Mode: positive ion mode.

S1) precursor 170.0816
#1 70.0652	23 <C4H8N+>
#2 74.0714	8
#3 82.0651	12 <C5H8N+>
#4 84.0445	15 <C4H6NO+>
#5 96.0446	25 <C5H6NO+>
#6 96.0810	19 <C6H10N+>
#7 97.0648	8 <C6H9O+>
#8 98.0600	10 <C5H8NO+>
#9 100.0758	9 <C5H10NO+>
#10 110.0603	14 <C6H8NO+>
#11 114.0552	9 <C5H8NO2+>
#12 124.0759	51 <C7H10NO+>
#13 126.0549	25 <C6H8NO2+>
#14 128.0706	10 <C6H10NO2+>
#15 128.9508	8
#16 142.0863	10 <C7H12NO2+>
#17 152.0709	18 <C8H10NO2+>
#18 170.0813	100 <precursor>
Annotation?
Ion formula C8H12NO3+; adduct and structure open. Confidence 1.00. Retention 84 s.

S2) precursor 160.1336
#1 55.0545	23 <C4H7+>
#2 56.9425	7
#3 59.0493	5 <C3H7O+>
#4 60.0810	31 <C3H10N+>
#5 69.0699	5 <C5H9+>
#6 70.0652	5 <C4H8N+>
#7 72.9372	5
#8 83.0491	12 <C5H7O+>
#9 98.0601	11 <C5H8NO+>
#10 100.0756	5 <C5H10NO+>
#11 101.0598	45 <C5H9O2+>
#12 113.9637	20
#13 114.0551	9
#14 114.0916	5 <C6H12NO+>
#15 114.1278	56 <C7H16N+>
#16 131.9744	5
#17 142.0864	13
#18 160.1332	100 <precursor>
Annotation?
Ion formula C8H18NO2+; adduct and structure open. Likely class: Carboxylic acids and derivatives. Confidence 1.00. Retention 68 s.

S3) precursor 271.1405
#1 70.0652	61 <C4H8N+>
#2 71.0492	9 <C4H7O+>
#3 82.0651	7 <C5H8N+>
#4 84.0808	19 <C5H10N+>
#5 112.0760	8 <C6H10NO+>
#6 114.0663	17 <C4H8N3O+>
#7 116.0707	16 <C5H10NO2+>
#8 122.0714	5 <C6H8N3+>
#9 127.0391	7 <C6H7O3+>
#10 138.1024	9 <C7H12N3+>
#11 152.0707	5 <C8H10NO2+>
#12 158.0811	6 <C7H12NO3+>
#13 165.1024	10 <C9H13N2O+>
#14 166.0978	48 <C8H12N3O+>
#15 184.1078	6 <C8H14N3O2+>
#16 229.1310	18
#17 253.1275	7
#18 271.1410	100 <precursor>
Annotation?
C11H19N4O4+; most likely C11H18N4O4 as [M+H]+. No structure assigned. Likely class: Carboxylic acids and derivatives. Confidence 0.97. Retention 75 s.
Chance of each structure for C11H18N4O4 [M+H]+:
- CC(=O)NC(CCCN=C1NC(=O)C(C)N1)C(=O)O (in silico), p=19%
- none of these, p=81%

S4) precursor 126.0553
#1 53.0389	4 <C4H5+>
#2 55.0545	3 <C4H7+>
#3 56.0497	4 <C3H6N+>
#4 70.0652	6 <C4H8N+>
#5 80.0496	14 <C5H6N+>
#6 81.0334	6 <C5H5O+>
#7 84.0445	8 <C4H6NO+>
#8 84.0810	8
#9 84.9597	4
#10 98.0601	7 <C5H8NO+>
#11 108.0115	15
#12 108.0444	44 <C6H6NO+>
#13 109.0286	5 <C6H5O2+>
#14 126.0551	100 <precursor>
Which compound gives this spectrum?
C6H8NO2+; most likely C6H7NO2 as [M+H]+. No structure assigned. Confidence 0.92. Retention 81 s.
Chance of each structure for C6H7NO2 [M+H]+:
- 4-Aminocatechol, Nc1ccc(O)c(O)c1, p=7%
- 3-aminobenzene-1,2-diol, Nc1cccc(O)c1O, p=3%
- 4-aminobenzene-1,3-diol, Nc1ccc(O)cc1O, p=3%
- none of these, p=87%

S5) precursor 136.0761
#1 91.0543	100 <C7H7+>
#2 136.0758	24 <precursor>
What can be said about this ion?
Ion formula C8H10NO+; adduct and structure open. Likely class: Benzene and substituted derivatives. Confidence 1.00. Retention 73 s.

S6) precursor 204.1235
#1 56.0497	13 <C3H6N+>
#2 70.0653	22 <C4H8N+>
#3 84.0445	35 <C4H6NO+>
#4 85.0284	28 <C4H5O2+>
#5 88.0393	20 <C3H6NO2+>
#6 95.0365	15 <C5H5NO+•>
#7 96.0443	15 <C5H6NO+>
#8 98.0601	17 <C5H8NO+>
#9 98.0965	25 <C6H12N+>
#10 112.1120	24 <C7H14N+>
#11 123.0795	15
#12 126.0551	15 <C6H8NO2+>
#13 130.0500	25 <C5H8NO3+>
#14 138.0553	17 <C7H8NO2+>
#15 140.0706	17 <C7H10NO2+>
#16 144.0656	20 <C6H10NO3+>
#17 158.1176	100 <C8H16NO2+>
#18 204.1220	40 <precursor>
What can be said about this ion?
Ion formula C9H18NO4+; adduct and structure open. Likely class: Carboxylic acids and derivatives. Confidence 1.00. Retention 70 s.

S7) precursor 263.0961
#1 70.0653	3 <C4H8N+>
#2 84.0807	4 <C5H10N+>
#3 91.0541	4 <C7H7+>
#4 114.0663	20 <C4H8N3O+>
#5 115.0213	7 <C5H7OS+>
#6 128.0529	11 <C6H10NS+>
#7 147.0787	3 <C8H9N3+•>
#8 149.0822	3 <C7H9N4+>
#9 157.0757	2 <C10H9N2+>
#10 173.0830	2 <C9H9N4+>
#11 199.0978	5 <C11H11N4+>
#12 204.0888	2
#13 222.0696	2 <C10H12N3OS+>
#14 231.0699	3 <C11H11N4S+>
#15 232.0775	13 <C11H12N4S+•>
#16 233.0850	2 <C11H13N4S+>
#17 245.0861	3 <C12H13N4S+>
#18 263.0959	100 <precursor>
Annotation?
C12H14N4OS, seen as [M+H]+; assigned to Thiochrome, CC1=C(CCO)SC2=Nc3nc(C)ncc3CN21. Confidence 0.98. Retention 76 s.
Chance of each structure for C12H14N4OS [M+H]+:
- Thiochrome, CC1=C(CCO)SC2=Nc3nc(C)ncc3CN21, p=98%
- none of these, p=2%

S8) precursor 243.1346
#1 70.0652	13 <C4H8N+>
#2 82.0652	9 <C5H8N+>
#3 84.0808	42 <C5H10N+>
#4 86.0602	10 <C4H8NO+>
#5 134.0839	8 <C8H10N2+•>
#6 135.0913	6 <C8H11N2+>
#7 147.0919	14 <C9H11N2+>
#8 153.1032	7 <C8H13N2O+>
#9 161.1079	11 <C10H13N2+>
#10 165.1024	8 <C9H13N2O+>
#11 179.1184	10 <C10H15N2O+>
#12 189.1024	18 <C11H13N2O+>
#13 197.0916	7 <C9H13N2O3+>
#14 197.1294	11 <C10H17N2O2+>
#15 207.1144	16
#16 211.0909	10
#17 225.1237	25 <C11H17N2O3+>
#18 243.1348	100 <precursor>
Which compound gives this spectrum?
C11H19N2O4+; most likely C11H18N2O4 as [M+H]+. No structure assigned. Confidence 0.89. Retention 76 s.

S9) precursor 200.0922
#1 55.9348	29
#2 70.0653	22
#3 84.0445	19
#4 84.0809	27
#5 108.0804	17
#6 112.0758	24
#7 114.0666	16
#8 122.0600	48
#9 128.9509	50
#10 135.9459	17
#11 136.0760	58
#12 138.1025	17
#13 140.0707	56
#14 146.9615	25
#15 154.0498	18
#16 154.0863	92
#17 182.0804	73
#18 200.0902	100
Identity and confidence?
No annotation. Retention 90 s.

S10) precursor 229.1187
#1 70.0652	100 <C4H8N+>
#2 72.0809	13 <C4H10N+>
#3 82.0652	19 <C5H8N+>
#4 84.0444	18 <C4H6NO+>
#5 84.0807	31 <C5H10N+>
#6 110.0600	19 <C6H8NO+>
#7 133.0318	14
#8 133.0760	12 <C8H9N2+>
#9 140.0423	23
#10 147.0919	22 <C9H11N2+>
#11 151.0869	26 <C8H11N2O+>
#12 154.0497	12 <C7H8NO3+>
#13 175.0866	13 <C10H11N2O+>
#14 183.0771	18 <C8H11N2O3+>
#15 183.1130	21 <C9H15N2O2+>
#16 193.0974	24 <C10H13N2O2+>
#17 211.1075	42 <C10H15N2O3+>
#18 229.1176	91 <precursor>
Which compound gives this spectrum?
C10H17N2O4+; most likely C10H16N2O4 as [M+H]+. No structure assigned. Confidence 0.70. Retention 80 s.

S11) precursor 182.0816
#1 87.0441	97 <C4H7O2+>
#2 94.0652	26 <C6H8N+>
#3 95.0604	25
#4 96.0444	100 <C5H6NO+>
#5 112.0869	10
#6 119.0491	5 <C8H7O+>
#7 123.0439	6 <C7H7O2+>
#8 136.0758	17 <C8H10NO+>
#9 136.0870	19
#10 154.0975	19
#11 165.0546	4 <C9H9O3+>
#12 182.0809	42 <precursor>
Annotation?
Ion formula C9H12NO3+; adduct and structure open. Confidence 0.98. Retention 69 s.
Chance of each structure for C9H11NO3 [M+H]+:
- 4-(2-Formyl-1H-pyrrol-1-yl)butanoic acid, O=Cc1cccn1CCCC(=O)O, p=11%
- Tyrosine, NC(Cc1ccc(O)cc1)C(=O)O, p=5%
- none of these, p=84%

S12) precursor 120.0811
#1 56.0497	7 <C3H6N+>
#2 60.0447	1
#3 74.0601	11
#4 91.0543	4 <C7H7+>
#5 93.0699	7 <C7H9+>
#6 102.0550	4
#7 103.0543	35 <C8H7+>
#8 120.0808	100 <precursor>
What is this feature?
Ion formula C8H10N+; adduct and structure open. Confidence 1.00. Retention 70 s.

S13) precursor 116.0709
#1 70.0652	100 <C4H8N+>
#2 74.0964	11
#3 116.0706	26 <precursor>
Annotation?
Ion formula C5H10NO2+; adduct and structure open. Likely class: Carboxylic acids and derivatives. Confidence 1.00. Retention 72 s.

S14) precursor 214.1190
#1 70.0651	23 <C4H8N+>
#2 72.0808	19 <C4H10N+>
#3 84.0444	5 <C4H6NO+>
#4 84.0810	8 <C5H10N+>
#5 114.0665	6 <C4H8N3O+>
#6 121.0759	4 <C7H9N2+>
#7 128.9514	8
#8 136.0511	4 <C6H6N3O+>
#9 138.1031	12 <C7H12N3+>
#10 140.0709	5 <C7H10NO2+>
#11 140.1187	4 <C7H14N3+>
#12 168.0659	9 <C8H10NO3+>
#13 168.1132	83 <C8H14N3O+>
#14 182.0927	34 <C8H12N3O2+>
#15 196.0612	6
#16 196.0956	6
#17 196.1107	6
#18 214.1196	100 <precursor>
Which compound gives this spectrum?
Ion formula C9H16N3O3+; adduct and structure open. Likely class: Carboxylic acids and derivatives. Confidence 1.00. Retention 78 s.

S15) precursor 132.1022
#1 57.0338	5 <C3H5O+>
#2 69.0700	5 <C5H9+>
#3 72.0808	4 <C4H10N+>
#4 72.9372	6
#5 86.0601	8 <C4H8NO+>
#6 86.0965	100 <C5H12N+>
#7 90.0551	5 <C3H8NO2+>
#8 132.1021	15 <precursor>
What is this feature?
C6H14NO2+; most likely C6H13NO2 as [M+H]+. No structure assigned. Confidence 0.98. Retention 67 s.
Chance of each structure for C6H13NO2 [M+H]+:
- Leucine, CC(C)CC(N)C(=O)O, p=33%
- Isoleucine, CCC(C)C(N)C(=O)O, p=14%
- none of these, p=53%

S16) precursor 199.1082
#1 55.0545	36 <C4H7+>
#2 67.0543	36 <C5H7+>
#3 69.0699	36 <C5H9+>
#4 71.0492	35 <C4H7O+>
#5 74.0965	84 <C4H12N+>
#6 81.0700	40 <C6H9+>
#7 83.0855	37 <C6H11+>
#8 85.0648	35 <C5H9O+>
#9 93.0698	27 <C7H9+>
#10 95.0857	28 <C7H11+>
#11 100.0757	25 <C5H10NO+>
#12 121.0762	57 <C7H9N2+>
#13 135.0918	52 <C8H11N2+>
#14 139.0392	36 <C7H7O3+>
#15 163.0867	79 <C9H11N2O+>
#16 181.0975	56 <C9H13N2O2+>
#17 182.0451	27
#18 199.1081	100 <precursor>
Which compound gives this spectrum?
C9H15N2O3+; most likely C9H14N2O3 as [M+H]+. No structure assigned. Confidence 0.91. Retention 92 s.
Chance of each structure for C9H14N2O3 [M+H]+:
- 2-Methyl-3-(2',3',4'-trihydroxybutyl)pyrazine, Cc1nccnc1CC(O)C(O)CO, p=28%
- 4-(6-methylpyrazin-2-yl)butane-1,2,3-triol, Cc1cncc(CC(O)C(O)CO)n1, p=12%
- none of these, p=60%

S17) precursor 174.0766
#1 55.0545	8 <C4H7+>
#2 57.0337	5 <C3H5O+>
#3 82.0652	39 <C5H8N+>
#4 84.0444	6 <C4H6NO+>
#5 86.0602	4 <C4H8NO+>
#6 86.0964	4 <C5H12N+>
#7 110.0604	4 <C6H8NO+>
#8 110.0965	5
#9 114.0550	7 <C5H8NO2+>
#10 128.0707	100 <C6H10NO2+>
#11 128.1071	17
#12 146.0602	11
#13 146.0809	5 <C6H12NO3+>
#14 156.0659	11 <C7H10NO3+>
#15 174.0767	26 <precursor>
What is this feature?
C7H12NO4+; most likely C7H11NO4 as [M+H]+. No structure assigned. Confidence 0.81. Retention 83 s.

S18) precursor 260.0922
#1 70.0651	5 <C4H8N+>
#2 84.0808	14
#3 86.0965	13
#4 91.0544	6 <C7H7+>
#5 95.0492	22 <C6H7O+>
#6 96.0444	100 <C5H6NO+>
#7 119.0492	31 <C8H7O+>
#8 121.0650	5 <C8H9O+>
#9 123.0441	56 <C7H7O2+>
#10 128.0704	4 <C6H10NO2+>
#11 147.0441	21 <C9H7O2+>
#12 165.0546	23 <C9H9O3+>
#13 260.0908	33 <precursor>
Which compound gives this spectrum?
C14H14NO4+; most likely C14H14NO4 as [M]+. No structure assigned. Confidence 0.92. Retention 83 s.
Chance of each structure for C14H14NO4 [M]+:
- O=C(O)C(Cc1ccc(O)cc1)[n+]1cccc(O)c1 (in silico), p=22%
- none of these, p=78%

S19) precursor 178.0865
#1 60.0447	40 <C2H6NO+>
#2 91.0543	100 <C7H7+>
#3 133.0321	5
#4 178.0860	11 <precursor>
Best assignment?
Ion formula C10H12NO2+; adduct and structure open. Likely class: Benzene and substituted derivatives. Confidence 1.00. Retention 86 s.
Chance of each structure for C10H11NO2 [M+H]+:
- benzylpenilloaldehyde, O=CCNC(=O)Cc1ccccc1, p=6%
- N-formyl-N-methyl-2-phenylacetamide, CN(C=O)C(=O)Cc1ccccc1, p=4%
- none of these, p=90%

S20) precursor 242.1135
#1 68.0496	4 <C4H6N+>
#2 70.0651	17 <C4H8N+>
#3 71.0493	7 <C4H7O+>
#4 74.0601	31 <C3H8NO+>
#5 84.0808	10 <C5H10N+>
#6 95.0605	23 <C5H7N2+>
#7 99.0554	3 <C4H7N2O+>
#8 128.0711	5 <C6H10NO2+>
#9 140.0713	3 <C7H10NO2+>
#10 141.0665	8 <C6H9N2O2+>
#11 164.0820	30 <C8H10N3O+>
#12 183.1131	11 <C9H15N2O2+>
#13 196.0955	4
#14 196.1110	5
#15 200.1408	7
#16 210.0874	60 <C9H12N3O3+>
#17 214.1188	22 <C9H16N3O3+>
#18 242.1144	100 <precursor>
Best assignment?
C10H16N3O4+; most likely C10H15N3O4 as [M+H]+. No structure assigned. Likely class: Carboxylic acids and derivatives. Confidence 0.83. Retention 77 s.
Chance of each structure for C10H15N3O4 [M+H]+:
- COCC(NC(=O)C1CCCN1C#N)C(=O)O (in silico), p=8%
- 2-imino-3-methylene-5-(carboxy-threoninyl)pyrrolidine, C=C1CC(C(=O)NC(C(=O)O)C(C)O)NC1=N, p=4%
- none of these, p=88%

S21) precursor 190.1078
#1 55.0546	7 <C4H7+>
#2 60.0446	8 <C2H6NO+>
#3 84.0444	19 <C4H6NO+>
#4 84.0808	17 <C5H10N+>
#5 85.0648	18 <C5H9O+>
#6 87.0443	6 <C4H7O2+>
#7 88.0394	22 <C3H6NO2+>
#8 98.0239	7 <C4H4NO2+>
#9 98.0966	17 <C6H12N+>
#10 102.0551	11 <C4H8NO2+>
#11 102.0913	8 <C5H12NO+>
#12 126.0915	13 <C7H12NO+>
#13 130.0500	23 <C5H8NO3+>
#14 130.0860	7 <C6H12NO2+>
#15 144.1021	100 <C7H14NO2+>
#16 154.0863	8 <C8H12NO2+>
#17 172.0968	13 <C8H14NO3+>
#18 190.1075	20 <precursor>
What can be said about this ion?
Ion formula C8H16NO4+; adduct and structure open. Likely class: Carboxylic acids and derivatives. Confidence 1.00. Retention 70 s.

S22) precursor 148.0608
#1 56.0498	4 <C3H6N+>
#2 84.0444	100 <C4H6NO+>
#3 102.0550	26 <C4H8NO2+>
#4 130.0500	18 <C5H8NO3+>
#5 148.0607	4 <precursor>
What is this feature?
Putatively glutamic acid (C5H9NO4, [M+H]+): NC(CCC(=O)O)C(=O)O. Retention 70 s.

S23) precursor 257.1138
#1 69.0699	10 <C5H9+>
#2 70.0653	31 <C4H8N+>
#3 84.0809	22 <C5H10N+>
#4 98.0604	9 <C5H8NO+>
#5 107.0606	10 <C6H7N2+>
#6 121.0763	19 <C7H9N2+>
#7 128.0711	9 <C6H10NO2+>
#8 133.0762	18 <C8H9N2+>
#9 147.0918	22 <C9H11N2+>
#10 149.0711	49 <C8H9N2O+>
#11 161.0710	15 <C9H9N2O+>
#12 175.0869	18 <C10H11N2O+>
#13 179.0814	9 <C9H11N2O2+>
#14 193.0988	11
#15 203.0817	20 <C11H11N2O2+>
#16 221.0920	21 <C11H13N2O3+>
#17 239.1017	35 <C11H15N2O4+>
#18 257.1136	100 <precursor>
Annotation?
C11H17N2O5+; most likely C11H16N2O5 as [M+H]+. No structure assigned. Confidence 0.92. Retention 89 s.
Chance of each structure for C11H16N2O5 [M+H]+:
- 6-(hydroxymethyl)-3-(pyridin-2-ylamino)oxane-2,4,5-triol, OCC1OC(O)C(Nc2ccccn2)C(O)C1O, p=24%
- 2-(hydroxymethyl)-6-(pyrimidin-2-ylmethyl)oxane-3,4,5-triol, OCC1OC(Cc2ncccn2)C(O)C(O)C1O, p=4%
- OCC(O)C(O)C(O)C(O)C=Nc1ccccn1 (in silico), p=3%
- none of these, p=69%

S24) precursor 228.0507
#1 70.0652	25
#2 74.0237	13 <C2H4NO2+>
#3 84.0445	43 <C4H6NO+>
#4 84.0809	27
#5 87.0263	12
#6 96.0442	25 <C5H6NO+>
#7 97.0286	14 <C5H5O2+>
#8 111.0442	19 <C6H7O2+>
#9 126.0551	17 <C6H8NO2+>
#10 133.0319	32
#11 138.0552	36 <C7H8NO2+>
#12 139.0391	100 <C7H7O3+>
#13 154.0500	47 <C7H8NO3+>
#14 168.0294	13 <C7H6NO4+>
#15 169.0972	25
#16 182.0449	40 <C8H8NO4+>
#17 200.0558	16 <C8H10NO5+>
#18 228.0503	98 <precursor>
Annotation?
Tentative composition C9H10NO6+. Confidence 0.76. Retention 67 s.

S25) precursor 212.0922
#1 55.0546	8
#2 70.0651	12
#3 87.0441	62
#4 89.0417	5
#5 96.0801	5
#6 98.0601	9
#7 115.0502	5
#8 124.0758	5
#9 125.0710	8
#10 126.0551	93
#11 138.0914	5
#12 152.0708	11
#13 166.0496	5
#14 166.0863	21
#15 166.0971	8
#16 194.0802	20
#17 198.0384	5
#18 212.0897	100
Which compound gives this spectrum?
Not annotated. Retention 79 s.

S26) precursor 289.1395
#1 61.0287	6 <C2H5O2+>
#2 70.0652	12 <C4H8N+>
#3 74.0602	6 <C3H8NO+>
#4 84.0808	28 <C5H10N+>
#5 116.0707	6 <C5H10NO2+>
#6 133.0762	9 <C8H9N2+>
#7 142.1228	12 <C8H16NO+>
#8 145.0757	4 <C9H9N2+>
#9 147.0919	10 <C9H11N2+>
#10 163.0866	6 <C9H11N2O+>
#11 175.0865	13 <C10H11N2O+>
#12 189.1023	8 <C11H13N2O+>
#13 193.0973	5 <C10H13N2O2+>
#14 217.0973	10 <C12H13N2O2+>
#15 235.1077	4 <C12H15N2O3+>
#16 253.1186	6 <C12H17N2O4+>
#17 271.1294	12 <C12H19N2O5+>
#18 289.1396	100 <precursor>
What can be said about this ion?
C12H21N2O6+; most likely C12H20N2O6 as [M+H]+. No structure assigned. Likely class: Diazines. Confidence 0.99. Retention 72 s.

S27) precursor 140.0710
#1 57.9351	3
#2 70.0652	14 <C4H8N+>
#3 84.0806	3 <C5H10N+>
#4 94.0652	4 <C6H8N+>
#5 96.0444	51 <C5H6NO+>
#6 98.0603	4 <C5H8NO+>
#7 111.9684	2
#8 112.0394	35 <C5H6NO2+>
#9 112.0757	12 <C6H10NO+>
#10 112.0872	3
#11 116.9726	8
#12 122.0600	8 <C7H8NO+>
#13 140.0707	100 <precursor>
What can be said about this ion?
Ion formula C7H10NO2+; adduct and structure open. Confidence 1.00. Retention 66 s.

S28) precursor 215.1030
#1 67.0544	13 <C5H7+>
#2 70.0653	84 <C4H8N+>
#3 72.0810	34 <C4H10N+>
#4 84.0808	15 <C5H10N+>
#5 86.0966	20 <C5H12N+>
#6 95.0858	30 <C7H11+>
#7 116.0707	55 <C5H10NO2+>
#8 125.0710	72 <C6H9N2O+>
#9 133.0760	18 <C8H9N2+>
#10 137.0712	23 <C7H9N2O+>
#11 141.0655	15 <C6H9N2O2+>
#12 161.0707	29 <C9H9N2O+>
#13 169.0609	100 <C7H9N2O3+>
#14 173.0920	26 <C7H13N2O3+>
#15 179.0812	37 <C9H11N2O2+>
#16 197.0925	52 <C9H13N2O3+>
#17 198.0762	63 <C9H12NO4+>
#18 215.1030	75 <precursor>
Annotation?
Ion formula C9H15N2O4+; adduct and structure open. Confidence 0.98. Retention 91 s.
Chance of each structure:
- 4-oxo-4-[(2-oxopiperidin-3-yl)amino]butanoic acid, O=C(O)CCC(=O)NC1CCCNC1=O as [M+H]+, p=20%
- N2-Succinyl-ornithine, NCCCC(NC(=O)CCC(=O)O)C(=O)O as [M+H-H2O]+, p=4%
- 5-amino-2-[[(E)-4-oxobut-2-enoyl]amino]pentanoic acid, NCCCC(NC(=O)C=CC=O)C(=O)O as [M+H]+, p=3%
- none of these, p=73%

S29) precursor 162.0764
#1 56.0498	19 <C3H6N+>
#2 84.0444	100 <C4H6NO+>
#3 98.0601	6 <C5H8NO+>
#4 102.0551	6 <C4H8NO2+ from *CCC(N)C(=O)O>
#5 116.0707	46 <C5H10NO2+>
#6 130.0500	21 <C5H8NO3+>
#7 145.0498	6 <C6H9O4+>
#8 162.0763	7 <precursor>
What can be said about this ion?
Level 2: Glutamic acid gamma methyl ester | C6H11NO4 | [M+H]+ | C(=O)(CCC(N)C(=O)O)OC. Retention 69 s.

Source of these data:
Organism: Mus musculus
Acquired on: Q Exactive
Material: feces
Method: Q Exactive
Strain: C57BL/6J
Title: Hyperglycemic Gut Antibiotic Resilience
Keywords: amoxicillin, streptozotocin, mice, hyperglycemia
